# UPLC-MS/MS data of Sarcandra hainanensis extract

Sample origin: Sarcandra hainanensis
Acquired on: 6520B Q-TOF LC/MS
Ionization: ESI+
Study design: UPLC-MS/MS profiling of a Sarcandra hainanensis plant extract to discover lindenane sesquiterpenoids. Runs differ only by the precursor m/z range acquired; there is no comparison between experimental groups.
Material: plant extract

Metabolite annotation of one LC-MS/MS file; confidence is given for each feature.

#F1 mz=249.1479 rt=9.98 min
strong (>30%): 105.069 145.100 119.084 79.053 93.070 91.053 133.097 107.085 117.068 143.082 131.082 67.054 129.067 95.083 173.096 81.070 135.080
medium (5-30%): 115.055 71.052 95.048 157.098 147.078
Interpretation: Fragment formulas: 119.084 C9H11+, 105.069 C8H9+, 79.053 C6H7+. Composition C15H21O3+; not identified further.

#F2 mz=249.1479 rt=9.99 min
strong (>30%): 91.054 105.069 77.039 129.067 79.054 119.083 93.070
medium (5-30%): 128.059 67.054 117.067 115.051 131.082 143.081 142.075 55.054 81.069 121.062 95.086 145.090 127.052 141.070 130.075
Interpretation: Peaks explained: 105.069 C8H9+, 91.054 C7H7+. Ion C15H21O3+, likely [M+H]+ of C15H20O3; structure open. Likely class: Prenol lipids.

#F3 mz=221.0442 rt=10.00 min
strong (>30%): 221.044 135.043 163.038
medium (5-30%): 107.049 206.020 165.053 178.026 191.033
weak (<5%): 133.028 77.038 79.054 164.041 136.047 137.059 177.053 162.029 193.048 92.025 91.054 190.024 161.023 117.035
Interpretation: Assigned ions: 163.038 C9H7O3+, 135.043 C8H7O2+. Ion C11H9O5+, likely [M+H]+ of C11H8O5; structure open.
Ranked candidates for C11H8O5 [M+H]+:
COc1cc2ccc(=O)oc2c2c1OCO2, p=15%
4-methoxy-[1,3]dioxolo[4,5-f]chromen-7-one, COc1cc2oc(=O)ccc2c2c1OCO2, p=9%
5-methoxy-[1,3]dioxolo[4,5-h]chromen-8-one, COc1cc2c(c3oc(=O)ccc13)OCO2, p=4%
not listed, p=72%

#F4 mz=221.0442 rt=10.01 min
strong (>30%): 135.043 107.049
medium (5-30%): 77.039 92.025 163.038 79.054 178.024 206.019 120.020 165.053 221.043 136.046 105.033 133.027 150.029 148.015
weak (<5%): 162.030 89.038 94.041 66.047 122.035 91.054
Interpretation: Assigned ions: 135.043 C8H7O2+, 107.049 C7H7O+, 77.039 C6H5+. Ion C11H9O5+, likely [M+H]+ of C11H8O5; structure open.
Ranked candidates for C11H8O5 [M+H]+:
COc1cc2ccc(=O)oc2c2c1OCO2, p=26%
5-methoxy-[1,3]dioxolo[4,5-h]chromen-8-one, COc1cc2c(c3oc(=O)ccc13)OCO2, p=12%
8-Methoxy-6,7-methylenedioxycoumarin, COc1c2c(cc3ccc(=O)oc13)OCO2, p=9%
4-methoxy-[1,3]dioxolo[4,5-f]chromen-7-one, COc1cc2oc(=O)ccc2c2c1OCO2, p=5%
not listed, p=48%

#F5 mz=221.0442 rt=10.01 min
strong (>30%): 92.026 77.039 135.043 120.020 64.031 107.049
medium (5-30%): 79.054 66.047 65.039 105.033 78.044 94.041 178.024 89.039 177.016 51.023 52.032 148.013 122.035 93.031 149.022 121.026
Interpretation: Assigned ions: 135.043 C8H7O2+, 107.049 C7H7O+, 77.039 C6H5+. Ion C11H9O5+, likely [M+H]+ of C11H8O5; structure open.
Ranked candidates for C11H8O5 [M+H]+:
COc1cc2ccc(=O)oc2c2c1OCO2, p=26%
5-methoxy-[1,3]dioxolo[4,5-h]chromen-8-one, COc1cc2c(c3oc(=O)ccc13)OCO2, p=12%
8-Methoxy-6,7-methylenedioxycoumarin, COc1c2c(cc3ccc(=O)oc13)OCO2, p=9%
4-methoxy-[1,3]dioxolo[4,5-f]chromen-7-one, COc1cc2oc(=O)ccc2c2c1OCO2, p=5%
not listed, p=48%

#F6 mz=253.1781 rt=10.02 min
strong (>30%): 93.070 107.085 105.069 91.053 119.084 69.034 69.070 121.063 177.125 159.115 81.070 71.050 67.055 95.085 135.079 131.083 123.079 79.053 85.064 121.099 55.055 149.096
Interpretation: Peaks explained: 107.085 C8H11+, 105.069 C8H9+, 93.070 C7H9+, 91.053 C7H7+. Ion C15H25O3+, likely [M+H]+ of C15H24O3; structure open.

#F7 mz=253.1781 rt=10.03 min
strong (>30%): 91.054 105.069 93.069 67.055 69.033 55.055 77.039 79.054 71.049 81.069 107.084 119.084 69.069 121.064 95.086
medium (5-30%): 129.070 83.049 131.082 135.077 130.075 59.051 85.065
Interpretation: Ion C15H25O3+, likely [M+H]+ of C15H24O3; structure open.

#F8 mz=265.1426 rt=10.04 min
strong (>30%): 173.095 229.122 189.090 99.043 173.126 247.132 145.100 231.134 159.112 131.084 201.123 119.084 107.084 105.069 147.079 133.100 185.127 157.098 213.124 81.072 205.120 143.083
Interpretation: Fragments: 229.122 C15H17O2+, 173.095 C12H13O+. Composition C15H21O4+; not identified further. Likely class: Prenol lipids.

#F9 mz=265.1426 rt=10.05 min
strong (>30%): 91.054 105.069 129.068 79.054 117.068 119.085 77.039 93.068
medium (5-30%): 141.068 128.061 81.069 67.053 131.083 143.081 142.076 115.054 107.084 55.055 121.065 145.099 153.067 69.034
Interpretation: Ion C15H21O4+, likely [M+H]+ of C15H20O4; structure open.
Ranked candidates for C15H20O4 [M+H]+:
C=C1C(=O)OCC1CC=C(C)CC1CC(C)C(=O)O1, p=28%
not listed, p=72%

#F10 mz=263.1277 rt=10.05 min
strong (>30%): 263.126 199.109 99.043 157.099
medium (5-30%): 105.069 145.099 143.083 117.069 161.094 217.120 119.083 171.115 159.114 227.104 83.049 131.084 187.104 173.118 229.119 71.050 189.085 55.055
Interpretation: Composition C15H19O4+; not identified further.

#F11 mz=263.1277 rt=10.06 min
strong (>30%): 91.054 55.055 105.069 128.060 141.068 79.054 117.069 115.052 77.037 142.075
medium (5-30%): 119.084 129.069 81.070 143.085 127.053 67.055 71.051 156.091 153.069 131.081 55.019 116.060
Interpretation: Ion C15H19O4+, likely [M+H]+ of C15H18O4; structure open. Likely class: Prenol lipids.

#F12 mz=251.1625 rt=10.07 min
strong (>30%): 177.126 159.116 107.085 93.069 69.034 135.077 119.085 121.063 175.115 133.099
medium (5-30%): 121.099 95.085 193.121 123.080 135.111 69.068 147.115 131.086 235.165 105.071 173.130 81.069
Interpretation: Ion C15H23O3+, likely [M+H]+ of C15H22O3; structure open.

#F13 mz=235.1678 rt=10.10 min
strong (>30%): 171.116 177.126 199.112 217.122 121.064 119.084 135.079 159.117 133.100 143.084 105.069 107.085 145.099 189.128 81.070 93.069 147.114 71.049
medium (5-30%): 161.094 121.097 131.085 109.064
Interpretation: Composition C15H23O2+; not identified further.

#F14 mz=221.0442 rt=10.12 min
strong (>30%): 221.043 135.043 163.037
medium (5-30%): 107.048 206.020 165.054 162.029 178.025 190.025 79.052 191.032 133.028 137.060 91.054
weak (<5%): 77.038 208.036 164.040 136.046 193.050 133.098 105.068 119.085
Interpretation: Ion C11H9O5+, likely [M+H]+ of C11H8O5; structure open.
Ranked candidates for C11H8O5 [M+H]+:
COc1cc2ccc(=O)oc2c2c1OCO2, p=15%
4-methoxy-[1,3]dioxolo[4,5-f]chromen-7-one, COc1cc2oc(=O)ccc2c2c1OCO2, p=9%
5-methoxy-[1,3]dioxolo[4,5-h]chromen-8-one, COc1cc2c(c3oc(=O)ccc13)OCO2, p=4%
not listed, p=72%

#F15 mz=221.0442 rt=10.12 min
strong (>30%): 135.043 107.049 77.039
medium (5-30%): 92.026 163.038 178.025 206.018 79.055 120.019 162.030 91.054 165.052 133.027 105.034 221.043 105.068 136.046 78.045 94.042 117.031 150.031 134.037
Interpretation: Main product ions: 163.038 C9H7O3+, 135.043 C8H7O2+, 107.049 C7H7O+, 77.039 C6H5+. Ion C11H9O5+, likely [M+H]+ of C11H8O5; structure open.
Ranked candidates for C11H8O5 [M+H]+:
COc1cc2ccc(=O)oc2c2c1OCO2, p=26%
5-methoxy-[1,3]dioxolo[4,5-h]chromen-8-one, COc1cc2c(c3oc(=O)ccc13)OCO2, p=12%
8-Methoxy-6,7-methylenedioxycoumarin, COc1c2c(cc3ccc(=O)oc13)OCO2, p=9%
4-methoxy-[1,3]dioxolo[4,5-f]chromen-7-one, COc1cc2oc(=O)ccc2c2c1OCO2, p=5%
not listed, p=48%

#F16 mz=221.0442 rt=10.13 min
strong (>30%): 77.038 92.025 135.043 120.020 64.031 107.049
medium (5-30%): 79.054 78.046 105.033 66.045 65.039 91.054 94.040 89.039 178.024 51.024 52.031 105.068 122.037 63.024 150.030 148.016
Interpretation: Ion C11H9O5+, likely [M+H]+ of C11H8O5; structure open.
Ranked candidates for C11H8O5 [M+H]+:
COc1cc2ccc(=O)oc2c2c1OCO2, p=26%
5-methoxy-[1,3]dioxolo[4,5-h]chromen-8-one, COc1cc2c(c3oc(=O)ccc13)OCO2, p=12%
8-Methoxy-6,7-methylenedioxycoumarin, COc1c2c(cc3ccc(=O)oc13)OCO2, p=9%
4-methoxy-[1,3]dioxolo[4,5-f]chromen-7-one, COc1cc2oc(=O)ccc2c2c1OCO2, p=5%
not listed, p=48%

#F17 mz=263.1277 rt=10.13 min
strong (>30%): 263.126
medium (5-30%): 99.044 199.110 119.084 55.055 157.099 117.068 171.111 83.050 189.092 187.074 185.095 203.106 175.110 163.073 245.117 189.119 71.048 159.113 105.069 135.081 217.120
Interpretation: Composition C15H19O4+; not identified further.

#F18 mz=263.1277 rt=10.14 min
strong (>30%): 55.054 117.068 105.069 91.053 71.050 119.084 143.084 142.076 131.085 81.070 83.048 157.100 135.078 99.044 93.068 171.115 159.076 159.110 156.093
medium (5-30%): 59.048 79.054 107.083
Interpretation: Assigned ions: 117.068 C9H9+, 55.054 C4H7+. Ion C15H19O4+, likely [M+H]+ of C15H18O4; structure open.

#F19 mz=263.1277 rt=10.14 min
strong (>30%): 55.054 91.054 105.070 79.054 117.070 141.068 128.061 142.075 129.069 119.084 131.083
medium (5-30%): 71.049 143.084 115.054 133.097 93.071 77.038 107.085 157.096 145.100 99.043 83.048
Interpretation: Ion C15H19O4+, likely [M+H]+ of C15H18O4; structure open.

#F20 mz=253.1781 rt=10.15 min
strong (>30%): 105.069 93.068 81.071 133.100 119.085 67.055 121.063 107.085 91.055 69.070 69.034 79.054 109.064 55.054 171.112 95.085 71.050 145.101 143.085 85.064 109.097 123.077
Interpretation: Main product ions: 119.085 C9H11+, 105.069 C8H9+, 93.068 C7H9+, 81.071 C6H9+. Ion C15H25O3+, likely [M+H]+ of C15H24O3; structure open.

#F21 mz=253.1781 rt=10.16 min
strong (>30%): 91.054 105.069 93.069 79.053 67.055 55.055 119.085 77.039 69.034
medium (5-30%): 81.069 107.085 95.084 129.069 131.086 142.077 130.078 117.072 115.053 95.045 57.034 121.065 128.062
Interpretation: Assigned ions: 105.069 C8H9+, 93.069 C7H9+, 91.054 C7H7+, 79.053 C6H7+, 67.055 C5H7+, 55.055 C4H7+. Ion C15H25O3+, likely [M+H]+ of C15H24O3; structure open.

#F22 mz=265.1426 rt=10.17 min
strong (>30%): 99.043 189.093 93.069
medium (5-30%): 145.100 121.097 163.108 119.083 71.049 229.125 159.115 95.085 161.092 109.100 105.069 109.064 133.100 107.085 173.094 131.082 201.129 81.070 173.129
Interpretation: Fragment formulas: 99.043 C5H7O2+, 93.069 C7H9+, 71.049 C4H7O+. Composition C15H21O4+; not identified further.

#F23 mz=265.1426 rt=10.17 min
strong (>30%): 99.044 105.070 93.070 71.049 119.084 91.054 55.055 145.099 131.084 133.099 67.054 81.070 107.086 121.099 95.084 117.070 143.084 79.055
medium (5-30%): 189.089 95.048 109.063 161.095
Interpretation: Fragments: 105.070 C8H9+, 99.044 C5H7O2+, 93.070 C7H9+. Ion C15H21O4+, likely [M+H]+ of C15H20O4; structure open.

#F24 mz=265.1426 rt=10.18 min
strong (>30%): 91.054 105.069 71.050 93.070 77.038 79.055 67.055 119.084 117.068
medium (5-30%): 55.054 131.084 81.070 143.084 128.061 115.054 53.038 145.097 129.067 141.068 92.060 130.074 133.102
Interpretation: Ion C15H21O4+, likely [M+H]+ of C15H20O4; structure open. Likely class: Prenol lipids.
Ranked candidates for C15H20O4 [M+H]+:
C=C1C(=O)OCC1CC=C(C)CC1CC(C)C(=O)O1, p=28%
not listed, p=72%

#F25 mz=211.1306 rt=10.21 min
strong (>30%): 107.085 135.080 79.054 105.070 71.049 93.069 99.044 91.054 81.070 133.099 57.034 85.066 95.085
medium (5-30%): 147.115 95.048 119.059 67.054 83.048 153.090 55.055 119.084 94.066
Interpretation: Fragment formulas: 135.080 C9H11O+, 107.085 C8H11+. Ion C12H19O3+, likely [M+H]+ of C12H18O3; structure open.
